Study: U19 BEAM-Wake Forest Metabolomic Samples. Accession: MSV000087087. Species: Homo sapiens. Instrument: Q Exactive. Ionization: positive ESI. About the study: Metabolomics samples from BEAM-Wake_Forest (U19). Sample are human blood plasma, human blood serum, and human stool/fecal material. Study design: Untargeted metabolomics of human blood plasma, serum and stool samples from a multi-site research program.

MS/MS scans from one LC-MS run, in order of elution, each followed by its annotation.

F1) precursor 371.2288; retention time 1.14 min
• 70.0654:49 "C4H8N+"
• 72.0811:5 "C4H10N+"
• 81.0337:3
• 84.0810:7 "C5H10N+"
• 86.0965:14 "C5H12N+"
• 89.0598:7
• 110.0716:3
• 116.0708:5 "C5H10NO2+"
• 133.0863:3
• 157.1336:12 "C8H17N2O+"
• 187.1081:100 "C8H15N2O3+ (loss of C9H16N2O2)"
• 188.1117:7
• 229.0639:4
Call: C17H31N4O5+; most likely C17H30N4O5 as [M+H]+. No structure assigned. Confidence 0.97.

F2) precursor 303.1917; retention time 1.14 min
• 70.0654:57 "C4H8N+"
• 72.0810:5 "C4H10N+"
• 84.0809:5 "C5H10N+"
• 86.0965:11 "C5H12N+"
• 100.0757:8 "C5H10NO+"
• 114.0551:15 "C5H8NO2+ (loss of C9H19NO3)"
• 115.0868:9 "C5H11N2O+ (loss of C9H16O4)"
• 116.0708:100 "C5H10NO2+ (loss of C9H17NO3)"
• 117.0741:6
• 128.0709:5 "C6H10NO2+ (loss of C8H17NO3)"
• 132.1022:5 "C6H14NO2+ (loss of C8H13NO3)"
• 145.0975:8 "C6H13N2O2+ (loss of C8H14O3)"
• 172.0607:10 "C7H10NO4+ (loss of C7H17NO)"
• 173.0922:9 "C7H13N2O3+ (loss of C7H14O2)"
• 189.0871:4 "C7H13N2O4+ (loss of C7H14O)"
• 277.0271:6
• 285.1801:4
• 303.1917:16 "C14H27N2O5+ (precursor)"
Call: Ion formula probably C14H27N2O5+. Confidence 0.81.
Chance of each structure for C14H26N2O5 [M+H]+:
9-[[(1S)-4-amino-1-carboxybutyl]amino]-9-oxononanoic acid, NCCCC(NC(=O)CCCCCCCC(=O)O)C(=O)O (20%)
other (80%)

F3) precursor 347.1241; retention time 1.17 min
• 70.0655:6 "C4H8N+"
• 72.0811:7 "C4H10N+"
• 84.0809:13 "C5H10N+"
• 86.0965:17 "C5H12N+"
• 139.0869:7 "C7H11N2O+"
• 151.0755:14 "C9H11O2+ (loss of C8H8N2O4)"
• 163.0389:5 "C9H7O3+ (loss of C8H12N2O3)"
• 167.0817:100 "C8H11N2O2+ (loss of C9H8O4)"
• 168.0850:11
• 216.0657:6 "C12H10NO3+ (loss of C5H9NO3)"
• 231.1704:7
• 256.0971:8 "C15H14NO3+ (loss of C2H5NO3)"
• 265.1913:14
• 268.8910:4
• 273.1235:42 "C15H17N2O3+ (loss of C2H2O3)"
• 274.1268:9
• 301.1184:12 "C16H17N2O4+ (loss of CH2O2)"
• 347.1238:26 "C17H19N2O6+ (precursor)"
Call: C17H19N2O6+; most likely C17H18N2O6 as [M+H]+. No structure assigned. Confidence 0.92.

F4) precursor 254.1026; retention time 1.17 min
• 55.0547:25 "C4H7+ (loss of C8H9NO5)"
• 70.0654:13 "C4H8N+ (loss of C8H8O5)"
• 84.0809:11 "C5H10N+ (loss of C7H6O5)"
• 87.0441:33 "C4H7O2+ (loss of C8H9NO3)"
• 89.0598:26 "C4H9O2+ (loss of C8H7NO3)"
• 101.0599:35 "C5H9O2+ (loss of C7H7NO3)"
• 125.0712:10
• 133.0861:9 "C6H13O3+ (loss of C6H3NO2)"
• 140.0346:87 "C6H6NO3+ (loss of C6H10O2)"
• 154.0500:100 "C7H8NO3+ (loss of C5H8O2)"
• 155.0532:10
• 158.1175:19
• 160.0757:15 "C10H10NO+ (loss of C2H6O4)"
• 167.0858:19
• 227.1754:39
• 236.0916:12 "C12H14NO4+ (loss of H2O)"
• 239.1493:12
• 254.1022:32 "C12H16NO5+ (precursor)"
Call: C12H16NO5+; most likely C12H15NO5 as [M+H]+. No structure assigned. Confidence 0.95.

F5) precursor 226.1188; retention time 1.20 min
• 55.0548:11 "C4H7+ (loss of C6H9N3O3)"
• 70.0654:9 "C4H8N+ (loss of C6H8N2O3)"
• 87.0441:11 "C4H7O2+ (loss of C6H9N3O)"
• 99.0441:8 "C5H7O2+ (loss of C5H9N3O)"
• 101.0598:12 "C5H9O2+ (loss of C5H7N3O)"
• 109.0649:9 "C7H9O+ (loss of C3H7N3O2)"
• 109.1014:13 "C8H13+ (loss of C2H3N3O3)"
• 110.0602:15 "C6H8NO+ (loss of C4H8N2O2)"
• 123.0805:9 "C8H11O+ (loss of C2H5N3O2)"
• 126.0553:19 "C6H8NO2+ (loss of C4H8N2O)"
• 140.0821:18 "C6H10N3O+ (loss of C4H6O2)"
• 149.0598:10 "C9H9O2+ (loss of CH7N3O)"
• 151.1118:10
• 181.1340:8
• 208.1083:100 "C10H14N3O2+ (loss of H2O)"
• 209.0810:10
• 209.1117:8
• 226.1187:71 "C10H16N3O3+ (precursor)"
Call: C10H16N3O3+; most likely C10H15N3O3 as [M+H]+. No structure assigned. Confidence 0.92.

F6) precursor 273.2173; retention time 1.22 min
• 84.0809:44 "C5H10N+ (loss of C9H19NO3)"
• 86.0965:100 "C5H12N+ (loss of C9H17NO3)"
• 87.0998:5
• 98.0965:11 "C6H12N+ (loss of C8H17NO3)"
• 103.1230:12 "C5H15N2+ (loss of C9H14O3)"
• 142.0865:42 "C7H12NO2+ (loss of C7H17NO)"
• 143.0899:3
• 159.1128:15 "C7H15N2O2+ (loss of C7H14O)"
• 255.2068:4 "C14H27N2O2+ (loss of H2O)"
• 256.1908:4 "C14H26NO3+ (loss of NH3)"
• 273.2172:25 "C14H29N2O3+ (precursor)"
Call: C14H29N2O3+; most likely C14H28N2O3 as [M+H]+. No structure assigned. Confidence 0.89.

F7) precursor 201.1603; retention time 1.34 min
• 86.0601:5 "C4H8NO+ (loss of C6H13NO)"
• 86.0965:85 "C5H12N+ (loss of C5H9NO2)"
• 95.0856:7
• 97.0649:5
• 113.9639:11
• 115.9794:6
• 128.1072:68 "C7H14NO+ (loss of C3H7NO)"
• 129.1106:5
• 131.9746:12
• 132.9697:5
• 142.1229:29 "C8H16NO+ (loss of C2H5NO)"
• 145.1338:100 "C7H17N2O+ (loss of C3H4O)"
• 146.1372:6
• 155.0703:8
• 159.1492:26 "C8H19N2O+ (loss of C2H2O)"
• 179.0003:5
• 184.0061:8
• 201.1602:27 "C10H21N2O2+ (precursor)"
Call: C10H20N2O2, [M+H]+: CCC(=O)NCCCCCNC(C)=O or an isomer (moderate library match).

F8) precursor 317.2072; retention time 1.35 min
• 70.0654:11 "C4H8N+"
• 72.0810:25 "C4H10N+"
• 82.0653:10 "C5H8N+"
• 84.0809:100 "C5H10N+"
• 86.0965:42 "C5H12N+"
• 87.0441:35 "C4H7O2+"
• 98.0965:17 "C6H12N+"
• 116.0708:17 "C5H10NO2+"
• 128.0709:61 "C6H10NO2+ (loss of C9H19NO3)"
• 130.0866:55 "C6H12NO2+ (loss of C9H17NO3)"
• 142.0865:18 "C7H12NO2+ (loss of C8H17NO3)"
• 164.1071:11 "C10H14NO+ (loss of C5H15NO4)"
• 173.1286:15 "C8H17N2O2+ (loss of C7H12O3)"
• 199.1809:12 "C11H23N2O+ (loss of C4H6O4)"
• 201.1241:9 "C9H17N2O3+ (loss of C6H12O2)"
• 203.1032:28 "C8H15N2O4+ (loss of C7H14O)"
• 265.1911:33
• 317.2070:22 "C15H29N2O5+ (precursor)"
Call: C15H29N2O5+; most likely C15H28N2O5 as [M+H]+. No structure assigned. Confidence 0.86.

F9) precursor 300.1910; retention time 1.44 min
• 70.0654:17 "C4H8N+"
• 72.0811:7 "C4H10N+"
• 84.0809:4 "C5H10N+"
• 86.0965:43 "C5H12N+"
• 89.0598:14
• 114.0664:5 "C4H8N3O+ (loss of C10H18O3)"
• 116.0708:100 "C5H10NO2+ (loss of C9H16N2O2)"
• 117.0741:5
• 133.0861:7
• 142.0866:6 "C7H12NO2+ (loss of C7H14N2O2)"
• 157.1336:45 "C8H17N2O+ (loss of C6H9NO3)"
• 158.1370:3
• 185.1287:10 "C9H17N2O2+ (loss of C5H9NO2)"
• 199.1811:5 "C11H23N2O+ (loss of C3H3NO3)"
• 255.1699:8 "C13H23N2O3+ (loss of CH3NO)"
• 283.1749:4
Call: C14H26N3O4+; most likely C14H25N3O4 as [M+H]+. No structure assigned. Confidence 0.95.
Chance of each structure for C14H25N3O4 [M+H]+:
Ala-Ile-Pro, CCC(C)C(NC(=O)C(C)N)C(=O)N1CCCC1C(=O)O (50%)
Ala-Leu-Pro, CC(C)CC(NC(=O)C(C)N)C(=O)N1CCCC1C(=O)O (4%)
Leu-Ala-Pro, CC(C)CC(N)C(=O)NC(C)C(=O)N1CCCC1C(=O)O (3%)
other (43%)

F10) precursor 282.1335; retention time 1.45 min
• 55.0547:3
• 89.0597:8 "C4H9O2+ (loss of C10H11NO3)"
• 100.0757:10 "C5H10NO+ (loss of C9H10O4)"
• 101.0598:29 "C5H9O2+ (loss of C9H11NO3)"
• 118.0864:100 "C5H12NO2+ (loss of C9H8O3)"
• 119.0898:7
• 165.0548:69 "C9H9O3+ (loss of C5H11NO2)"
• 166.0580:7
• 282.1336:35 "C14H20NO5+ (precursor)"
Call: Ion formula probably C14H20NO5+. Confidence 0.64.

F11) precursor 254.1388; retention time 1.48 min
• 55.0184:18 "C3H3O+ (loss of C10H17NO3)"
• 70.0656:18 "C4H8N+ (loss of C9H12O4)"
• 72.0811:72 "C4H10N+ (loss of C9H10O4)"
• 84.0810:20 "C5H10N+ (loss of C8H10O4)"
• 87.0442:64 "C4H7O2+ (loss of C9H13NO2)"
• 89.0598:24 "C4H9O2+ (loss of C9H11NO2)"
• 90.0913:23 "C4H12NO+ (loss of C9H8O3)"
• 120.0813:15 "C8H10N+ (loss of C5H10O4)"
• 123.0445:15 "C7H7O2+ (loss of C6H13NO2)"
• 133.0866:13 "C6H13O3+ (loss of C7H7NO)"
• 136.0764:16 "C8H10NO+ (loss of C5H10O3)"
• 167.0858:64
• 219.0327:14
• 236.0921:17
• 236.1284:19 "C13H18NO3+ (loss of H2O)"
• 237.0756:15
• 239.1489:22
• 254.1387:100 "C13H20NO4+ (precursor)"
Call: C13H20NO4+; most likely C13H19NO4 as [M+H]+. No structure assigned. Confidence 0.76.

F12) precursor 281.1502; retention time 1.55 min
• 69.0702:14 "C5H9+"
• 72.0810:7 "C4H10N+"
• 84.0809:9 "C5H10N+ (loss of C9H11NO4)"
• 86.0966:14 "C5H12N+ (loss of C9H9NO4)"
• 87.0441:9 "C4H7O2+ (loss of C10H14N2O2)"
• 88.0393:9 "C3H6NO2+ (loss of C11H15NO2)"
• 89.0597:12
• 90.0550:14 "C3H8NO2+ (loss of C11H13NO2)"
• 96.0444:58 "C5H6NO+ (loss of C9H15NO3)"
• 97.1012:9 "C7H13+ (loss of C7H8N2O4)"
• 100.0757:12 "C5H10NO+ (loss of C9H11NO3)"
• 101.0598:25 "C5H9O2+ (loss of C9H12N2O2)"
• 110.0602:9 "C6H8NO+ (loss of C8H13NO3)"
• 118.0864:76 "C5H12NO2+ (loss of C9H9NO2)"
• 165.0548:57 "C9H9O3+ (loss of C5H12N2O)"
• 264.0868:7
• 264.1230:11 "C14H18NO4+ (loss of NH3)"
• 281.1494:100 "C14H21N2O4+ (precursor)"
Call: Ion formula C14H21N2O4+; adduct and structure open. Confidence 0.97.
Chance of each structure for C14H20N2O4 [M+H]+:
2-(5-aminopentanoylamino)-3-(4-hydroxyphenyl)propanoic acid, NCCCCC(=O)NC(Cc1ccc(O)cc1)C(=O)O (11%)
Val-Tyr, CC(C)C(N)C(=O)NC(Cc1ccc(O)cc1)C(=O)O (5%)
other (84%)

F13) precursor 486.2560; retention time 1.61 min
• 70.0655:59 "C4H8N+"
• 72.0812:8 "C4H10N+"
• 84.0810:4 "C5H10N+"
• 86.0967:13 "C5H12N+"
• 90.0552:9 "C3H8NO2+"
• 102.0552:7 "C4H8NO2+"
• 143.1181:40 "C7H15N2O+"
• 171.1130:12 "C8H15N2O2+"
• 181.0978:7 "C9H13N2O2+"
• 187.1080:100 "C8H15N2O3+"
• 188.1118:8
• 209.0927:11 "C10H13N2O3+"
• 234.8486:4
• 268.0396:4
• 298.1395:4 "C13H20N3O5+ (loss of C8H16N2O3)"
• 345.7129:5
• 380.2850:4
• 396.0826:5
Call: C21H36N5O8+; most likely C21H35N5O8 as [M+H]+. No structure assigned. Confidence 0.98.

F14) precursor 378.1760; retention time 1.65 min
• 70.0656:9
• 72.0811:16
• 84.0810:6
• 86.0966:7
• 93.0701:4 "C7H9+"
• 116.0708:42
• 120.0812:6
• 121.0652:6 "C8H9O+"
• 130.0871:5
• 136.0761:34
• 181.0505:4 "C9H9O4+ (loss of C7H19NO5)"
• 181.0861:100 "C10H13O3+ (loss of C6H15NO6)"
• 182.0901:11
• 199.0970:55 "C10H15O4+ (loss of C6H13NO5)"
• 200.1015:4
• 235.1444:22
• 263.1389:4
• 279.1346:5
Call: Ion formula C16H28NO9+; adduct and structure open. Confidence 0.99.

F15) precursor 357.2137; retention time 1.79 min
• 70.0654:31 "C4H8N+"
• 72.0810:15 "C4H10N+"
• 84.0445:11 "C4H6NO+"
• 84.0809:9 "C5H10N+"
• 86.0965:39 "C5H12N+"
• 101.0710:6 "C4H9N2O+"
• 116.0708:100 "C5H10NO2+"
• 118.0864:11 "C5H12NO2+"
• 129.0660:15 "C5H9N2O2+"
• 129.1024:7 "C6H13N2O+"
• 169.1336:6 "C9H17N2O+ (loss of C7H12N2O4)"
• 196.1449:41 "C10H18N3O+ (loss of C6H11NO4)"
• 197.1289:43 "C10H17N2O2+ (loss of C6H12N2O3)"
• 214.1552:39 "C10H20N3O2+ (loss of C6H9NO3)"
• 215.1390:11 "C10H19N2O3+ (loss of C6H10N2O2)"
• 224.1395:24 "C11H18N3O2+ (loss of C5H11NO3)"
• 225.1233:6 "C11H17N2O3+ (loss of C5H12N2O2)"
• 242.1498:12 "C11H20N3O3+ (loss of C5H9NO2)"
Call: C16H29N4O5+; most likely C16H28N4O5 as [M+H]+. No structure assigned. Confidence 0.97.
Chance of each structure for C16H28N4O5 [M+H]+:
Gln-Ile-Pro, CCC(C)C(NC(=O)C(N)CCC(N)=O)C(=O)N1CCCC1C(=O)O (14%)
Gln-Leu-Pro, CC(C)CC(NC(=O)C(N)CCC(N)=O)C(=O)N1CCCC1C(=O)O (8%)
other (78%)

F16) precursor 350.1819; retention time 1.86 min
• 70.0654:41 "C4H8N+"
• 72.0811:35 "C4H10N+"
• 84.0445:20 "C4H6NO+"
• 84.0809:76 "C5H10N+"
• 86.0965:31 "C5H12N+"
• 120.0810:25 "C8H10N+"
• 122.0604:23 "C7H8NO+"
• 130.0865:27 "C6H12NO2+"
• 142.1231:34 "C8H16NO+"
• 166.0865:23 "C9H12NO2+ (loss of C6H16O6)"
• 172.0605:26 "C7H10NO4+ (loss of C8H18O4)"
• 188.1287:40 "C9H18NO3+ (loss of C6H10O5)"
• 218.0659:69 "C8H12NO6+ (loss of C7H16O2)"
• 222.1489:41 "C13H20NO2+ (loss of C2H8O6)"
• 266.1388:53 "C14H20NO4+ (loss of CH8O4)"
• 314.1597:100 "C15H24NO6+ (loss of 2 H2O)"
• 315.1640:21
• 332.1702:65 "C15H26NO7+ (loss of H2O)"
Call: C15H28NO8+; most likely C15H27NO8 as [M+H]+. No structure assigned. Confidence 0.97.

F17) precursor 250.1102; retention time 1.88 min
• 69.0702:16 "C5H9+ (loss of C5H11NO4S)"
• 72.0811:4
• 76.0218:10 "C2H6NS+ (loss of C8H14O4)"
• 84.0808:6 "C5H10N+ (loss of C5H10O4S)"
• 86.0965:19 "C5H12N+ (loss of C5H8O4S)"
• 118.0323:8 "C4H8NOS+ (loss of C6H12O3)"
• 122.0272:100 "C3H8NO2S+ (loss of C7H12O2)"
• 123.0307:4
• 129.1025:9
• 146.0271:8 "C5H8NO2S+ (loss of C5H12O2)"
• 146.0967:4 "C10H12N+ (loss of H8O4S)"
• 153.0911:4
• 164.0376:54 "C5H10NO3S+ (loss of C5H10O)"
• 192.1023:4
• 206.1181:6
• 207.0769:7
• 233.0919:11
• 250.1070:7
Call: C10H20NO4S+; most likely C10H19NO4S as [M+H]+. No structure assigned. Confidence 0.94.
Chance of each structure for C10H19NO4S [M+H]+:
N-acetylfelinine*, CC(=O)NC(CSC(C)(C)CCO)C(=O)O (17%)
CC(=O)NC(CSCCC(C)(C)O)C(=O)O (4%)
other (79%)

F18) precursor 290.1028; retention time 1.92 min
• 70.0655:7 "C4H8N+"
• 84.0808:5 "C5H10N+"
• 86.0966:9
• 108.0445:17 "C6H6NO+ (loss of C9H10O4)"
• 109.0522:5 "C6H7NO+•"
• 126.0554:6 "C6H8NO2+ (loss of C9H8O3)"
• 130.0501:10 "C5H8NO3+ (loss of C10H8O2)"
• 165.0547:10 "C9H9O3+ (loss of C6H7NO2)"
• 213.0550:5 "C13H9O3+ (loss of C2H7NO2)"
• 227.0703:5 "C14H11O3+ (loss of CH5NO2)"
• 230.0812:14 "C13H12NO3+ (loss of C2H4O2)"
• 231.0655:20 "C13H11O4+ (loss of C2H5NO)"
• 237.1122:6
• 268.8907:6
• 272.0919:42 "C15H14NO4+ (loss of H2O)"
• 273.0761:12 "C15H13O5+ (loss of NH3)"
• 273.0951:10
• 290.1024:100 "C15H16NO5+ (precursor)"
Call: Ion formula C15H16NO5+; adduct and structure open. Confidence 0.99.

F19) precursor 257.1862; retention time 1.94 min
• 70.0655:5 "C4H8N+ (loss of C9H17NO3)"
• 84.0809:4 "C5H10N+ (loss of C8H15NO3)"
• 86.0965:9 "C5H12N+ (loss of C8H13NO3)"
• 98.0965:100 "C6H12N+ (loss of C7H13NO3)"
• 99.0998:7
• 100.0758:4 "C5H10NO+ (loss of C8H15NO2)"
• 167.0855:4
• 257.1859:33 "C13H25N2O3+ (precursor)"
Call: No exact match. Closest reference: ValylIsoleucine, CCC(C)C(NC(=O)C(N)C(C)C)C(=O)O ([M+H]+ 231.1703), shifted by +26.0157 (+C2H2). Formula C13H24N2O3, [M+H]+. Treat the relationship as a lead only.

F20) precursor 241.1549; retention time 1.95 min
• 70.0654:100 "C4H8N+ (loss of C8H13NO3)"
• 71.0688:4
• 84.0809:22 "C5H10N+ (loss of C7H11NO3)"
• 95.0491:4
• 99.0441:8 "C5H7O2+ (loss of C7H14N2O)"
• 101.0598:3
• 107.0859:3
• 109.0650:4
• 123.0806:5 "C8H11O+ (loss of C4H10N2O2)"
• 125.0964:5 "C8H13O+ (loss of C4H8N2O2)"
• 134.0968:5 "C9H12N+ (loss of C3H9NO3)"
• 135.0809:3
• 143.1069:6 "C8H15O2+ (loss of C4H6N2O)"
• 165.0911:4
• 182.0455:4
• 183.1019:4 "C10H15O3+ (loss of C2H6N2)"
• 197.1293:4
• 241.1545:29 "C12H21N2O3+ (precursor)"
Call: Ion formula C12H21N2O3+; adduct and structure open. Confidence 0.98.

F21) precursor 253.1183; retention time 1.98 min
• 70.0655:6 "C4H8N+ (loss of C8H9NO4)"
• 84.0809:4 "C5H10N+ (loss of C7H7NO4)"
• 86.0965:7 "C5H12N+ (loss of C7H5NO4)"
• 87.0441:11 "C4H7O2+ (loss of C8H10N2O2)"
• 95.0491:4 "C6H7O+ (loss of C6H10N2O3)"
• 101.0599:4 "C5H9O2+ (loss of C7H8N2O2)"
• 110.0715:19
• 125.0601:4 "C7H9O2+ (loss of C5H8N2O2)"
• 162.0550:100 "C9H8NO2+ (loss of C3H9NO2)"
• 163.0584:13
• 166.0838:11
• 173.0272:7
• 190.0503:30 "C10H8NO3+ (loss of C2H9NO)"
• 208.0608:45 "C10H10NO4+ (loss of C2H7N)"
• 208.0965:6 "C11H14NO3+ (loss of CH3NO)"
• 209.0640:7
• 235.1443:15
• 236.0923:6 "C12H14NO4+ (loss of NH3)"
Call: Ion formula C12H17N2O4+; adduct and structure open. Confidence 1.00.

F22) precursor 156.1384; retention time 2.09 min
• 55.0548:12 "C4H7+ (loss of C5H11NO)"
• 56.0500:19 "C3H6N+ (loss of C6H12O)"
• 69.0702:45 "C5H9+ (loss of C4H9NO)"
• 71.0494:18 "C4H7O+ (loss of C5H11N)"
• 78.9972:17
• 93.0700:18 "C7H9+ (loss of C2H9NO)"
• 95.0856:37 "C7H11+ (loss of C2H7NO)"
• 97.0077:25
• 97.0649:20 "C6H9O+ (loss of C3H9N)"
• 106.9921:81
• 111.0806:17 "C7H11O+ (loss of C2H7N)"
• 112.1123:83 "C7H14N+ (loss of C2H4O)"
• 121.1015:25 "C9H13+ (loss of H2O + NH3)"
• 125.0028:65
• 128.1437:100 "C8H18N+ (loss of CO)"
• 139.0756:13
• 139.1121:13 "C9H15O+ (loss of NH3)"
• 156.1384:52 "C9H18NO+ (precursor)"
Call: Ion formula C9H18NO+; adduct and structure open. Confidence 0.97.

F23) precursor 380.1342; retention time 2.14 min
• 72.0811:3
• 84.0809:3
• 86.0965:6
• 111.0442:3
• 139.0394:85 "C7H7O3+"
• 140.0427:6
• 163.0390:9 "C9H7O3+"
• 165.0548:8 "C9H9O3+"
• 173.1287:4
• 181.0498:100 "C9H9O4+ (loss of C9H13NO4)"
• 182.0533:11
• 235.0601:4 "C12H11O5+ (loss of C6H11NO3)"
Call: C18H22NO8+; most likely C18H18O8 as [M+NH4]+. No structure assigned. Confidence 0.98.

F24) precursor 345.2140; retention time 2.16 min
• 70.0654:7 "C4H8N+"
• 72.0811:32 "C4H10N+"
• 86.0965:39 "C5H12N+"
• 116.0708:7 "C5H10NO2+"
• 127.0869:8 "C6H11N2O+"
• 132.1023:6 "C6H14NO2+"
• 141.1026:11 "C7H13N2O+"
• 153.0548:36 "C8H9O3+ (loss of C7H20N4O2)"
• 154.0626:6
• 169.0972:10 "C8H13N2O2+ (loss of C7H16N2O3)"
• 183.1133:6 "C9H15N2O2+ (loss of C6H14N2O3)"
• 185.0813:100 "C9H13O4+ (loss of C6H16N4O)"
• 186.1241:42 "C8H16N3O2+ (loss of C7H13NO3)"
• 187.1081:25 "C8H15N2O3+ (loss of C7H14N2O2)"
• 200.1399:21 "C9H18N3O2+ (loss of C6H11NO3)"
• 201.1239:10 "C9H17N2O3+ (loss of C6H12N2O2)"
• 214.1189:9 "C9H16N3O3+ (loss of C6H13NO2)"
• 228.1343:6 "C10H18N3O3+ (loss of C5H11NO2)"
Call: C15H29N4O5+; most likely C15H28N4O5 as [M+H]+. No structure assigned. Confidence 0.92.

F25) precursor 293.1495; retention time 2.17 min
• 70.0654:5 "C4H8N+"
• 72.0811:4 "C4H10N+"
• 84.0809:9 "C5H10N+"
• 86.0965:11 "C5H12N+"
• 93.0699:3 "C7H9+"
• 101.0598:5 "C5H9O2+ (loss of C10H12N2O2)"
• 130.0866:3 "C6H12NO2+ (loss of C9H9NO2)"
• 136.0761:5 "C8H10NO+ (loss of C7H11NO3)"
• 139.0758:17 "C8H11O2+ (loss of C7H10N2O2)"
• 167.0705:12 "C9H11O3+ (loss of C6H10N2O)"
• 180.1022:3 "C10H14NO2+ (loss of C5H7NO2)"
• 195.1132:4 "C10H15N2O2+ (loss of C5H6O2)"
• 206.1181:10 "C12H16NO2+ (loss of C3H5NO2)"
• 241.1071:6
• 247.1442:26 "C14H19N2O2+ (loss of CH2O2)"
• 248.1480:4
• 259.1177:9
• 293.1496:100 "C15H21N2O4+ (precursor)"
Call: C15H21N2O4+; most likely C15H20N2O4 as [M+H]+. No structure assigned. Confidence 0.82.

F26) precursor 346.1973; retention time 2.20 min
• 70.0655:20 "C4H8N+"
• 72.0811:28 "C4H10N+"
• 86.0965:34 "C5H12N+"
• 89.0598:100 "C4H9O2+"
• 90.0631:34
• 107.0493:7 "C7H7O+"
• 113.0711:7 "C5H9N2O+"
• 114.0552:10 "C5H8NO2+"
• 133.0863:48 "C6H13O3+"
• 134.0896:31
• 153.0548:11 "C8H9O3+ (loss of C7H19N3O3)"
• 177.1124:7 "C8H17O4+ (loss of C7H11N3O2)"
• 185.0813:26 "C9H13O4+ (loss of C6H15N3O2)"
• 187.1081:26 "C8H15N2O3+ (loss of C7H13NO3)"
• 215.0665:8 "C8H11N2O5+ (loss of C7H17NO)"
• 328.2048:20
• 329.1712:6 "C15H25N2O6+ (loss of NH3)"
• 329.2067:9
Call: C15H28N3O6+; most likely C15H27N3O6 as [M+H]+. No structure assigned. Confidence 0.98.

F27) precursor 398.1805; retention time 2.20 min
• 70.0655:11
• 72.0811:4
• 84.0809:6
• 86.0965:27
• 104.1071:4
• 116.0708:5
• 167.0704:100 "C9H11O3+"
• 168.0738:10
• 184.0739:4
• 191.0706:4
• 199.1809:5
• 313.1074:4
• 345.1334:8 "C19H21O6+ (loss of 2 H2O + NH3)"
Call: Ion formula C19H28NO8+; adduct and structure open. Confidence 0.95.

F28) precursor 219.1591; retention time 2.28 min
• 71.0494:58 "C4H7O+ (loss of C7H16O3)"
• 73.0651:65 "C4H9O+ (loss of C7H14O3)"
• 81.0700:30 "C6H9+ (loss of C5H14O4)"
• 85.0649:13 "C5H9O+ (loss of C6H14O3)"
• 93.0699:41 "C7H9+ (loss of C4H14O4)"
• 95.0856:55 "C7H11+ (loss of C4H12O4)"
• 97.0649:90 "C6H9O+ (loss of C5H14O3)"
• 99.0442:15 "C5H7O2+ (loss of C6H16O2)"
• 99.0805:68 "C6H11O+ (loss of C5H12O3)"
• 137.1329:22 "C10H17+ (loss of CH6O4)"
• 147.1172:14 "C11H15+ (loss of H8O4)"
• 153.1276:17 "C10H17O+ (loss of CH6O3)"
• 165.0915:13
• 165.1275:22 "C11H17O+ (loss of 3 H2O)"
• 183.1020:29
• 183.1384:100 "C11H19O2+ (loss of 2 H2O)"
• 184.1417:14
• 185.0812:17
Call: C11H23O4+; most likely C11H22O4 as [M+H]+. No structure assigned. Confidence 0.92.

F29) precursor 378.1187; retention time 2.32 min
• 70.0654:16
• 86.0965:44
• 116.0708:20
• 120.0810:16
• 137.0237:27 "C7H5O3+"
• 139.0393:100 "C7H7O3+"
• 161.0597:27 "C10H9O2+"
• 163.0390:56 "C9H7O3+"
• 164.1072:19 "C10H14NO+"
• 181.0498:97 "C9H9O4+ (loss of C9H11NO4)"
• 191.0343:13 "C10H7O4+ (loss of C8H13NO4)"
• 200.1286:23
• 201.1238:13
• 233.0445:83 "C12H9O5+ (loss of C6H11NO3)"
• 255.0652:36 "C15H11O4+ (loss of C3H9NO4)"
• 283.0602:25 "C16H11O5+ (loss of C2H9NO3)"
• 301.0707:34 "C16H13O6+ (loss of C2H7NO2)"
• 323.1965:34
Call: Ion formula C18H20NO8+; adduct and structure open. Confidence 0.98.
